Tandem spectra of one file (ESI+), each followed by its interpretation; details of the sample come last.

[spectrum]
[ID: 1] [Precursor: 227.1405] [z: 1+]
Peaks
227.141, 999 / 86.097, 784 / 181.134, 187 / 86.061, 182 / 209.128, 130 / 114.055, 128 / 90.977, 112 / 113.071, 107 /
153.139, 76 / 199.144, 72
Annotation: Likely formula C11H18N2O3 ([M+H]+, ion C11H19N2O3+). Likely class: Carboxylic acids and derivatives. Elutes at 2.7 min.
Annotated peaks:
227.141 = C11H19N2O3+ precursor
209.128 = C11H17N2O2+ (loss of H2O)
199.144 = C10H19N2O2+ (loss of CO)
181.134 = C10H17N2O+ (loss of CH2O2)
153.139 = C9H17N2+ (loss of C2H2O3)
114.055 = C5H8NO2+
113.071 = C5H9N2O+
86.097 = C5H12N+
86.061 = C4H8NO+

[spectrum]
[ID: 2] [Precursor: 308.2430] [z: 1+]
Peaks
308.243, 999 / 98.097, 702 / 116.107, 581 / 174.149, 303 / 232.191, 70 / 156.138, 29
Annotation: Likely formula C15H33NO5 ([M+H]+, ion C15H34NO5+). Elutes at 2.7 min.
Annotated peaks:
308.243 = C15H34NO5+ precursor
232.191 = C12H26NO3+ (loss of C3H8O2)
174.149 = C9H20NO2+
156.138 = C9H18NO+
116.107 = C6H14NO+
98.097 = C6H12N+

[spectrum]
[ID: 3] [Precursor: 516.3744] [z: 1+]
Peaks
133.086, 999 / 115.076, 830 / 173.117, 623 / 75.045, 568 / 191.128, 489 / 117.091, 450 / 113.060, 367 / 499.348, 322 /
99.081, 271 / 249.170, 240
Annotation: Likely formula C24H50O10 ([M+NH4]+, ion C24H54NO10+). Elutes at 2.7 min.
Annotated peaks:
499.348 = C24H51O10+ (loss of NH3)
249.170 = C12H25O5+
191.128 = C9H19O4+
173.117 = C9H17O3+
133.086 = C6H13O3+
117.091 = C6H13O2+
115.076 = C6H11O2+
113.060 = C6H9O2+
99.081 = C6H11O+
75.045 = C3H7O2+

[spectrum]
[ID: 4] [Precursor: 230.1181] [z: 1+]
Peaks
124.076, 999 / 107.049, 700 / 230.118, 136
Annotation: Ion formula C14H16NO2+; adduct and structure open. Elutes at 2.8 min.
Annotated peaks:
230.118 = C14H16NO2+ precursor
124.076 = C7H10NO+
107.049 = C7H7O+

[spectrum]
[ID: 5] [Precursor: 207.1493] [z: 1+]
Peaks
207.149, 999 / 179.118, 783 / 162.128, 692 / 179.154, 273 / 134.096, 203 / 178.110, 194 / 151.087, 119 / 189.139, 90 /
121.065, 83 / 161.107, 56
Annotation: Ion formula C12H19N2O+; adduct and structure open. Elutes at 2.8 min.
Annotated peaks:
207.149 = C12H19N2O+ precursor
189.139 = C12H17N2+ (loss of H2O)
179.154 = C11H19N2+ (loss of CO)
179.118 = C10H15N2O+ (loss of C2H4)
178.110 = C10H14N2O+•
162.128 = C11H16N+ (loss of CH3NO)
161.107 = C10H13N2+ (loss of C2H6O)
151.087 = C8H11N2O+ (loss of C4H8)
134.096 = C9H12N+ (loss of C3H7NO)
121.065 = C8H9O+ (loss of C4H10N2)

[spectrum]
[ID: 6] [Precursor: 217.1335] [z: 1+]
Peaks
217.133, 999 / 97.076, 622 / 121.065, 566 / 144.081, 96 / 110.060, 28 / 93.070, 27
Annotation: Ion formula C13H17N2O+; adduct and structure open. Elutes at 2.7 min.
Annotated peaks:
217.133 = C13H17N2O+ precursor
144.081 = C10H10N+ (loss of C3H7NO)
121.065 = C8H9O+ (loss of C5H8N2)
110.060 = C6H8NO+
97.076 = C5H9N2+
93.070 = C7H9+

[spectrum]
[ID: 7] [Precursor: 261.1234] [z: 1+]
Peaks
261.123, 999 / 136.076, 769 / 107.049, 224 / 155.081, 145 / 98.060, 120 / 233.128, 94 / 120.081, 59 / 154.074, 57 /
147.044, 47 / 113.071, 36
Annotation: Tentative: cyclo(tyrosyl-prolyl) (C14H16N2O3, [M+H]+), O=C1C(Cc2ccc(O)cc2)N=C(O)C2CCCN12, or a close isomer. Compound class: Organic acids and derivatives > Carboxylic acids and derivatives. Elutes at 2.8 min.
Annotated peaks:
261.123 = C14H17N2O3+ precursor
233.128 = C13H17N2O2+ (loss of CO)
155.081 = C7H11N2O2+
147.044 = C9H7O2+
136.076 = C8H10NO+
113.071 = C5H9N2O+
107.049 = C7H7O+
98.060 = C5H8NO+

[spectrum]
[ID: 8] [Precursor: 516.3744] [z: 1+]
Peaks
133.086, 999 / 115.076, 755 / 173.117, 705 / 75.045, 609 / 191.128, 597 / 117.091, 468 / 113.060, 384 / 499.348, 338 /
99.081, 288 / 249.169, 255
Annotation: Likely formula C24H50O10 ([M+NH4]+, ion C24H54NO10+). Elutes at 2.8 min.
Annotated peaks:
499.348 = C24H51O10+ (loss of NH3)
249.169 = C12H25O5+
191.128 = C9H19O4+
173.117 = C9H17O3+
133.086 = C6H13O3+
117.091 = C6H13O2+
115.076 = C6H11O2+
113.060 = C6H9O2+
99.081 = C6H11O+
75.045 = C3H7O2+

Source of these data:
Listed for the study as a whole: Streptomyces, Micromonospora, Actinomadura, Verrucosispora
Mass spectrometer: Q Exactive
This injection: method: Q Exactive, C18, positive mode; material: bacterial culture crude extract; extract: ethyl acetate; time: 7 days; medium: medium A1; strain: PTE-003
Dataset: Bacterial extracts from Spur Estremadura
